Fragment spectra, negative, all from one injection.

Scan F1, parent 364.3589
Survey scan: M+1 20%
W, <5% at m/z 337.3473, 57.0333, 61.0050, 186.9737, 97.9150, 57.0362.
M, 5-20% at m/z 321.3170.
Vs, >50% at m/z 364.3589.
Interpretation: Composition C24H46NO-; not identified further. May be an in-source fragment. RT = 745 s.
Peaks: 321.3170 = C22H41O- (loss of C2H5N); 337.3473 = C23H45O- (loss of HCN); 364.3589 = C24H46NO- precursor

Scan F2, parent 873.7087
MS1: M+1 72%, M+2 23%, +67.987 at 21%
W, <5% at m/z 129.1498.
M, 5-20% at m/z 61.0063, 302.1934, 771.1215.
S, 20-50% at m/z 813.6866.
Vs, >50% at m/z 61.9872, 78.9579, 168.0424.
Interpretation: Fragments are those of a sphingomyelin. Mass fits SM 43:1;O2, C48H97N2O6P, as [M+HCOO]-. Sum composition; the individual chains are not resolved. RT = 750 s.
Peaks: 302.1934 = C22H24N-; 813.6866 = C47H94N2O6P- (loss of C2H4O2)

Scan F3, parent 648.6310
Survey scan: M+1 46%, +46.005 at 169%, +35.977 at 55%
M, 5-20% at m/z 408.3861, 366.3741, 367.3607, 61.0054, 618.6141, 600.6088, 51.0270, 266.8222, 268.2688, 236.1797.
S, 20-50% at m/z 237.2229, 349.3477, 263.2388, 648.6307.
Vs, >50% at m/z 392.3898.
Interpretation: C42H83NO3, [M-H]-: Cer 42:1;O2 or an isomer (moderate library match). Only the total of carbons and double bonds is known. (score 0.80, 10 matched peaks). RT = 778 s.
Peaks: 237.2229 = C16H29O-; 263.2388 = C18H31O-; 349.3477 = C24H45O-; 366.3741 = C24H48NO-; 367.3607 = C24H47O2-; 392.3898 = C26H50NO-; 408.3861 = C26H50NO2-; 648.6307 = C42H82NO3- precursor

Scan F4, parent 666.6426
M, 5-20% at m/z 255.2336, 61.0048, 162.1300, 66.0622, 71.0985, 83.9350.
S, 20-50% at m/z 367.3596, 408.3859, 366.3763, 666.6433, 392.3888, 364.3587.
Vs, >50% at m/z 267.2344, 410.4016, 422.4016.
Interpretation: Likely formula C42H85NO4 ([M-H]-, ion C42H84NO4-). RT = 755 s.
Peaks: 162.1300 = C11H16N-; 255.2336 = C16H31O2-; 267.2344 = C17H31O2-; 364.3587 = C24H46NO-; 366.3763 = C24H48NO-; 367.3596 = C24H47O2-; 408.3859 = C26H50NO2-; 410.4016 = C26H52NO2-; 422.4016 = C27H52NO2-; 666.6433 = C42H84NO4- precursor

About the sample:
Organism or sample type: Mus musculus
Acquired on: Thermo Q Exactive HF-X Orbitrap
Strain: C57BL/6J
Material: liver
Method: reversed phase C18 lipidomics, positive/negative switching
Genotype: wild type
Extract: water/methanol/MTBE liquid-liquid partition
This injection: chromatography: Reversed phase; Acquity BEH C18 (100 x 2.1mm, 1.7um)
Dataset: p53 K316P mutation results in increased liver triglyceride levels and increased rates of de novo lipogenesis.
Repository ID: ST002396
